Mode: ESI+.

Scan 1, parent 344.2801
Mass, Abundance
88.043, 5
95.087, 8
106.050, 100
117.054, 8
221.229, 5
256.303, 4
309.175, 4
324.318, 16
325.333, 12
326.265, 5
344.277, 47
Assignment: Composition C19H38NO4+; not identified further. Likely class: Carboxylic acids and derivatives. Estimated probability 0.98. It comes off at 6.5 min.
Peak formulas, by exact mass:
344.277 C19H38NO4+ (precursor)
117.054 C5H9O3+
106.050 C3H8NO3+

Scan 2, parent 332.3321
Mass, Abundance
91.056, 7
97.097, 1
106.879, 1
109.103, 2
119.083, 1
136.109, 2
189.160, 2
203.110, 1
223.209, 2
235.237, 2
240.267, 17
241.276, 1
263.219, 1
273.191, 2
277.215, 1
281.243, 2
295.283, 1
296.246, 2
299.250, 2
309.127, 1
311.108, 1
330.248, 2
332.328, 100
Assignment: [M]+ of C23H42N: Benzyl-dimethyl-tetradecylammonium, CCCCCCCCCCCCCC[N+](C)(C)Cc1ccccc1, or an isomer much like it. Likely class: Benzene and substituted derivatives. Estimated probability 0.94. It comes off at 6.5 min.
Possible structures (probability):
Benzyl-dimethyl-tetradecylammonium, CCCCCCCCCCCCCC[N+](C)(C)Cc1ccccc1 as [M]+ 0.43
N-benzyl-14-methylpentadecan-1-amine, CC(C)CCCCCCCCCCCCCNCc1ccccc1 as [M+H]+ 0.05
Piptamine(antibiotic), CCCCCCCCCCCCCCCN(C)Cc1ccccc1 as [M+H]+ 0.03
none of these 0.49
Peak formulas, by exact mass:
332.328 C23H42N+ (precursor)
240.267 C16H34N+ loss of C7H8

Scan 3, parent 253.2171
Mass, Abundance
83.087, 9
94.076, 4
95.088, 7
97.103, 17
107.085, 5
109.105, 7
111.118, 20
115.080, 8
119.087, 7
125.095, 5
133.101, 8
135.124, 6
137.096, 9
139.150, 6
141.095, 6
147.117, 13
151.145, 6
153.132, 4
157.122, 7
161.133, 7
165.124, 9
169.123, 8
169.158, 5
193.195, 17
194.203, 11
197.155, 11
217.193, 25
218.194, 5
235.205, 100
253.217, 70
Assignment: Composition C16H29O2+; not identified further. Possibly formed in the source. Estimated probability 1.00. It comes off at 6.8 min.
Peak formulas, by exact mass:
253.217 C16H29O2+ (precursor)
235.205 C16H27O+ loss of H2O
217.193 C16H25+ loss of 2 H2O
193.195 C14H25+ loss of C2H4O2
169.158 C11H21O+ loss of C5H8O
169.123 C10H17O2+ loss of C6H12
157.122 C9H17O2+ loss of C7H12
137.096 C9H13O+
133.101 C10H13+
125.095 C8H13O+
111.118 C8H15+
107.085 C8H11+

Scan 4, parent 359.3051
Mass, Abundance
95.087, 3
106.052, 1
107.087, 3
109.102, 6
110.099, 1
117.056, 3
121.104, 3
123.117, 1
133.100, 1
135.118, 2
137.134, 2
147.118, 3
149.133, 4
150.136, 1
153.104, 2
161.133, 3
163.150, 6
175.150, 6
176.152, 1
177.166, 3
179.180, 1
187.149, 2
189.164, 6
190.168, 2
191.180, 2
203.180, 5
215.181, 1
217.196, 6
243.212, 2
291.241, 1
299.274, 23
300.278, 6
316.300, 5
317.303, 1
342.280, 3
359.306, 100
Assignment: Composition C23H39N2O+; not identified further. Estimated probability 0.94. It comes off at 6.8 min.
Peak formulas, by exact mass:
359.306 C23H39N2O+ (precursor)
342.280 C23H36NO+ loss of NH3
316.300 C22H38N+ loss of HNCO
299.274 C22H35+ loss of CH4N2O
291.241 C18H31N2O+ loss of C5H8
243.212 C18H27+
217.196 C16H25+
203.180 C15H23+
191.180 C14H23+
189.164 C14H21+
187.149 C14H19+
179.180 C13H23+
161.133 C12H17+
149.133 C11H17+
135.118 C10H15+
133.100 C10H13+
123.117 C9H15+
109.102 C8H13+

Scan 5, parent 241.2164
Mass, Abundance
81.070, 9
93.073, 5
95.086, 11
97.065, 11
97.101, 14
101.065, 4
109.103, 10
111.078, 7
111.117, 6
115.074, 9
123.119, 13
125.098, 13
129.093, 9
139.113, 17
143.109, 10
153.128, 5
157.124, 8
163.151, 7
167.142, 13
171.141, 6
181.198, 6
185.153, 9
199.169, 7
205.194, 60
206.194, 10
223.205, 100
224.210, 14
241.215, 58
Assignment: C15H29O2+; most likely C15H28O2 as [M+H]+. No structure assigned. Estimated probability 0.93. It comes off at 6.8 min.
Peak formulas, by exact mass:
241.215 C15H29O2+ (precursor)
223.205 C15H27O+ loss of H2O
205.194 C15H25+ loss of 2 H2O
199.169 C12H23O2+ loss of C3H6
185.153 C11H21O2+ loss of C4H8
167.142 C11H19O+ loss of C4H10O
153.128 C10H17O+ loss of C5H12O
115.074 C6H11O2+
111.117 C8H15+
97.101 C7H13+
97.065 C6H9O+
95.086 C7H11+
81.070 C6H9+

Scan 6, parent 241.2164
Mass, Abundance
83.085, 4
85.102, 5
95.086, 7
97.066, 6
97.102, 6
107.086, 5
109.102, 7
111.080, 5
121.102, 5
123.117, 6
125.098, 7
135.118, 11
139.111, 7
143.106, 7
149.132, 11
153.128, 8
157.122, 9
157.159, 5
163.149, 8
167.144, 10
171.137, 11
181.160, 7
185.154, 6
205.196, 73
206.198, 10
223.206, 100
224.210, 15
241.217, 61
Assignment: C15H29O2+; most likely C15H28O2 as [M+H]+. No structure assigned. Estimated probability 0.94. It comes off at 6.9 min.
Peak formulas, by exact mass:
241.217 C15H29O2+ (precursor)
223.206 C15H27O+ loss of H2O
205.196 C15H25+ loss of 2 H2O
185.154 C11H21O2+ loss of C4H8
171.137 C10H19O2+ loss of C5H10
167.144 C11H19O+ loss of C4H10O
163.149 C12H19+ loss of C3H10O2
157.159 C10H21O+ loss of C5H8O
157.122 C9H17O2+ loss of C6H12
153.128 C10H17O+ loss of C5H12O
143.106 C8H15O2+ loss of C7H14
139.111 C9H15O+
123.117 C9H15+
121.102 C9H13+
111.080 C7H11O+
109.102 C8H13+
107.086 C8H11+
97.102 C7H13+
97.066 C6H9O+
95.086 C7H11+
85.102 C6H13+
83.085 C6H11+

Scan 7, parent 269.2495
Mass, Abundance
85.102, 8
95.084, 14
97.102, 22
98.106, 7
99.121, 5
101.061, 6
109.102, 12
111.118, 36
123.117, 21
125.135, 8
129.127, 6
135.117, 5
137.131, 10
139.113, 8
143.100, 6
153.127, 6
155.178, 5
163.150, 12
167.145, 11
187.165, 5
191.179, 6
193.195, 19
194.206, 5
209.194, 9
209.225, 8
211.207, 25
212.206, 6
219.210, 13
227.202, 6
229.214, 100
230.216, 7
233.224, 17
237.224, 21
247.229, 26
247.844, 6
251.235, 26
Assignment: Composition C17H33O2+; not identified further. Estimated probability 0.93. It comes off at 6.9 min.
Peak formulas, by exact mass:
251.235 C17H31O+ loss of H2O
229.214 C14H29O2+ loss of C3H4
227.202 C14H27O2+ loss of C3H6
219.210 C16H27+ loss of CH6O2
211.207 C14H27O+ loss of C3H6O
209.225 C15H29+ loss of C2H4O2
193.195 C14H25+ loss of C3H8O2
191.179 C14H23+ loss of C3H10O2
155.178 C11H23+
153.127 C10H17O+
139.113 C9H15O+
135.117 C10H15+
129.127 C8H17O+
123.117 C9H15+
111.118 C8H15+
109.102 C8H13+
97.102 C7H13+
85.102 C6H13+

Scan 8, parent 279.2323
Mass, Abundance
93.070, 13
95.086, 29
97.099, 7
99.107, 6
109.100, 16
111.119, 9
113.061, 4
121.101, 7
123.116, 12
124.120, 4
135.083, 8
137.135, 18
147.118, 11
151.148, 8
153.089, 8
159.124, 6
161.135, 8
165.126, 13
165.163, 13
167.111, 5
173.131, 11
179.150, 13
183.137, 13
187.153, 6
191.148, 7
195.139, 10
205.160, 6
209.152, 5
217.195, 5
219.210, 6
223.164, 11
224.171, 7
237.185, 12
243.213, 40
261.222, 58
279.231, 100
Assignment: Composition C18H31O2+; not identified further. Estimated probability 1.00. It comes off at 7.1 min.
Peak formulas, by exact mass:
279.231 C18H31O2+ (precursor)
261.222 C18H29O+ loss of H2O
237.185 C15H25O2+ loss of C3H6
219.210 C16H27+ loss of C2H4O2
217.195 C16H25+ loss of C2H6O2
209.152 C13H21O2+ loss of C5H10
195.139 C12H19O2+ loss of C6H12
183.137 C11H19O2+ loss of C7H12
165.163 C12H21+
165.126 C11H17O+
151.148 C11H19+
123.116 C9H15+
121.101 C9H13+
109.100 C8H13+
95.086 C7H11+
93.070 C7H9+

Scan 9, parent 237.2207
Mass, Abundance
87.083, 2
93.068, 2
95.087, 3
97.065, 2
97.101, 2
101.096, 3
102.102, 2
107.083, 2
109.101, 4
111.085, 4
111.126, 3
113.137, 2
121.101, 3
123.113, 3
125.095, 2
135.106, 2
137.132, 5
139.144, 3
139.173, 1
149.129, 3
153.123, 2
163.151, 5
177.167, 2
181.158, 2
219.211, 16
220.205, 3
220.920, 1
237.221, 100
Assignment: Composition C16H29O+; not identified further. Estimated probability 1.00. It comes off at 7.1 min.
Peak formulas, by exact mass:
237.221 C16H29O+ (precursor)
219.211 C16H27+ loss of H2O
181.158 C12H21O+ loss of C4H8
137.132 C10H17+
125.095 C8H13O+
121.101 C9H13+
109.101 C8H13+
101.096 C6H13O+
97.101 C7H13+
97.065 C6H9O+
95.087 C7H11+

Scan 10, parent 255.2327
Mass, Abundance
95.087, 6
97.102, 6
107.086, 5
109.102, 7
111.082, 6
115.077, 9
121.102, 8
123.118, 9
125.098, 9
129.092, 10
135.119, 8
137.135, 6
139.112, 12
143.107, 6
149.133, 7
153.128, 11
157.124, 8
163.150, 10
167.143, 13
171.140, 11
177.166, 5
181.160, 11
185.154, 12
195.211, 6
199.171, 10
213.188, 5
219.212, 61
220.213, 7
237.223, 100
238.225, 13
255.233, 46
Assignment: Composition C16H31O2+; not identified further. Estimated probability 1.00. It comes off at 7.2 min.
Peak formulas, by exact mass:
255.233 C16H31O2+ (precursor)
237.223 C16H29O+ loss of H2O
219.212 C16H27+ loss of 2 H2O
195.211 C14H27+ loss of C2H4O2
185.154 C11H21O2+ loss of C5H10
181.160 C12H21O+ loss of C4H10O
167.143 C11H19O+ loss of C5H12O
153.128 C10H17O+
143.107 C8H15O2+
139.112 C9H15O+
121.102 C9H13+
107.086 C8H11+
97.102 C7H13+

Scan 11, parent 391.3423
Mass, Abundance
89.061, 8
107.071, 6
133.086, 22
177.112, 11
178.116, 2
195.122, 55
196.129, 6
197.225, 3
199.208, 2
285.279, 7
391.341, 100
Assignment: C22H47O5+; most likely C22H46O5 as [M+H]+. No structure assigned. Likely class: Organooxygen compounds. Estimated probability 0.96. It comes off at 7.4 min.
Possible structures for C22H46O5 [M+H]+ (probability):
2-[2-[2-(2-tetradecoxyethoxy)ethoxy]ethoxy]ethanol, CCCCCCCCCCCCCCOCCOCCOCCOCCO 0.58
none of these 0.42
Peak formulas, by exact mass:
391.341 C22H47O5+ (precursor)
285.279 C18H37O2+
197.225 C14H29+
195.122 C8H19O5+
107.071 C4H11O3+

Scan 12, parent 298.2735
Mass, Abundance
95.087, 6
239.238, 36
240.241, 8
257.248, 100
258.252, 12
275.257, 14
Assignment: Composition C18H36NO2+; not identified further. Estimated probability 0.95. It comes off at 7.6 min.
Peak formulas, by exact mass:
257.248 C16H33O2+ loss of C2H3N
239.238 C16H31O+ loss of C2H5NO

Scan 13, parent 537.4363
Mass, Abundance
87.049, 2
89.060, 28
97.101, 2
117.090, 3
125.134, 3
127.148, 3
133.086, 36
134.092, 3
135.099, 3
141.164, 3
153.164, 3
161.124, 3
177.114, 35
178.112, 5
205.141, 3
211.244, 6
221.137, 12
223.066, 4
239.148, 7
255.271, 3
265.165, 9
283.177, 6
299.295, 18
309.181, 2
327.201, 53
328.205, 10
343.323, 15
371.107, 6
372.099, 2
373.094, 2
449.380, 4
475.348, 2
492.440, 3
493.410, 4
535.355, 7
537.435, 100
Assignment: C29H61O8+; most likely C29H60O8 as [M+H]+. No structure assigned. Likely class: Organooxygen compounds. Estimated probability 0.95. It comes off at 7.7 min.
Possible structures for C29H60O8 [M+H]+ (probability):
CCCCCCCCCCCCCCCOCCOCCOCCOCCOCCOCCOCCO 0.29
none of these 0.71
Peak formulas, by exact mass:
537.435 C29H61O8+ (precursor)
493.410 C27H57O7+ loss of C2H4O
449.380 C25H53O6+ loss of C4H8O2
343.323 C21H43O3+
327.201 C14H31O8+
299.295 C19H39O2+
265.165 C12H25O6+
239.148 C10H23O6+
153.164 C11H21+
141.164 C10H21+
127.148 C9H19+
117.090 C6H13O2+
97.101 C7H13+

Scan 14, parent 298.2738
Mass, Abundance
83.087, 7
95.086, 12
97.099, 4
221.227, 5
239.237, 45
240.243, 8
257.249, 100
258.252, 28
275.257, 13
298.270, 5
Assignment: Composition C18H36NO2+; not identified further. Estimated probability 0.95. It comes off at 7.7 min.
Peak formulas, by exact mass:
298.270 C18H36NO2+ (precursor)
257.249 C16H33O2+ loss of C2H3N
239.237 C16H31O+ loss of C2H5NO
221.227 C16H29+ loss of C2H7NO2
95.086 C7H11+

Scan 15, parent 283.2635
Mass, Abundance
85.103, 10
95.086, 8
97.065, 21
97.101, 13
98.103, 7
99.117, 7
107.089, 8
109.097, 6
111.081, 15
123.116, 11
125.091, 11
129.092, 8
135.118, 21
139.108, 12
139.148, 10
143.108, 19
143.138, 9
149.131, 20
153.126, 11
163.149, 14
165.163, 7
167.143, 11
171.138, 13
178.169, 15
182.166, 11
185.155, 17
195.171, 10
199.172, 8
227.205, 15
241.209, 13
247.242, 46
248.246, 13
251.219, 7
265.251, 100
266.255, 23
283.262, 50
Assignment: Composition C18H35O2+; not identified further. Estimated probability 1.00. It comes off at 7.7 min.
Peak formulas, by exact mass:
283.262 C18H35O2+ (precursor)
265.251 C18H33O+ loss of H2O
247.242 C18H31+ loss of 2 H2O
171.138 C10H19O2+
167.143 C11H19O+
165.163 C12H21+
153.126 C10H17O+
149.131 C11H17+
139.148 C10H19+
123.116 C9H15+
111.081 C7H11O+
99.117 C7H15+
97.101 C7H13+
97.065 C6H9O+
95.086 C7H11+

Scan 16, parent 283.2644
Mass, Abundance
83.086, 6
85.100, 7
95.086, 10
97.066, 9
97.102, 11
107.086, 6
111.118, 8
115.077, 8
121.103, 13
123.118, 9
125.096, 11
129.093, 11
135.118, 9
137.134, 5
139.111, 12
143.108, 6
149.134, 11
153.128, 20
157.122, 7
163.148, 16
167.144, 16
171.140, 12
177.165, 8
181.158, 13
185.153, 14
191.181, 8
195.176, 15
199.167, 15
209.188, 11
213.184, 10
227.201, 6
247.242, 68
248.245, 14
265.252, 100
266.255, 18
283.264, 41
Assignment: Composition C18H35O2+; not identified further. Estimated probability 1.00. It comes off at 7.8 min.
Peak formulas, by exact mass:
283.264 C18H35O2+ (precursor)
265.252 C18H33O+ loss of H2O
247.242 C18H31+ loss of 2 H2O
227.201 C14H27O2+ loss of C4H8
213.184 C13H25O2+ loss of C5H10
195.176 C13H23O+ loss of C5H12O
185.153 C11H21O2+ loss of C7H14
181.158 C12H21O+
167.144 C11H19O+
157.122 C9H17O2+
153.128 C10H17O+
139.111 C9H15O+
125.096 C8H13O+
123.118 C9H15+
111.118 C8H15+
107.086 C8H11+
97.102 C7H13+
97.066 C6H9O+
95.086 C7H11+
85.100 C6H13+
83.086 C6H11+

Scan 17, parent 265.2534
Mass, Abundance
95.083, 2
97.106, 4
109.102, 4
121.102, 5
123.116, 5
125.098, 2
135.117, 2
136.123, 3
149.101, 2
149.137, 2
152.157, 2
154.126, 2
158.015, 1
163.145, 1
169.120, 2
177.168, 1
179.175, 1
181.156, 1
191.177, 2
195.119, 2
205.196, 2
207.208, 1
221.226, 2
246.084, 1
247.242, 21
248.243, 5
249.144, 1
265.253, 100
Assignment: Composition C18H33O+; not identified further. Estimated probability 0.97. It comes off at 7.8 min.
Peak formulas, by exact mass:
265.253 C18H33O+ (precursor)
247.242 C18H31+ loss of H2O
221.226 C16H29+ loss of C2H4O
205.196 C15H25+ loss of C3H8O
135.117 C10H15+
123.116 C9H15+
121.102 C9H13+
109.102 C8H13+

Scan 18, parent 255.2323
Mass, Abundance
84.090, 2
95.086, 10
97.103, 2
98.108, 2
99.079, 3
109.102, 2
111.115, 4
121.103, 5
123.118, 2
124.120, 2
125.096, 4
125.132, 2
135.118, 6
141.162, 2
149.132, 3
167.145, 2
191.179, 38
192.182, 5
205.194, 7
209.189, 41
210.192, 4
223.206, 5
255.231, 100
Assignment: Composition C16H31O2+; not identified further. Likely class: Fatty Acyls. Estimated probability 1.00. It comes off at 7.8 min.
Peak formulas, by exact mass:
255.231 C16H31O2+ (precursor)
223.206 C15H27O+ loss of CH4O
209.189 C14H25O+ loss of C2H6O
205.194 C15H25+ loss of CH6O2
191.179 C14H23+ loss of C2H8O2
125.132 C9H17+
125.096 C8H13O+
123.118 C9H15+
109.102 C8H13+
99.079 C6H11O+
95.086 C7H11+

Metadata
Species: Homo sapiens
MS platform: maXis
Study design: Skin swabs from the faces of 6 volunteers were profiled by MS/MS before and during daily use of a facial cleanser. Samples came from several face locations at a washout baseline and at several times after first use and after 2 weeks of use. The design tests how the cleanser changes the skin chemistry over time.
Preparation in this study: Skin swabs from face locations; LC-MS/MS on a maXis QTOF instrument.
Material: facial skin swab
Treatment: Colgate facial cleanser
Time: day 14, 0 hours after use
Dataset: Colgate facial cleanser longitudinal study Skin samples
Keywords: Facial cleanser, skin, temporal
Repository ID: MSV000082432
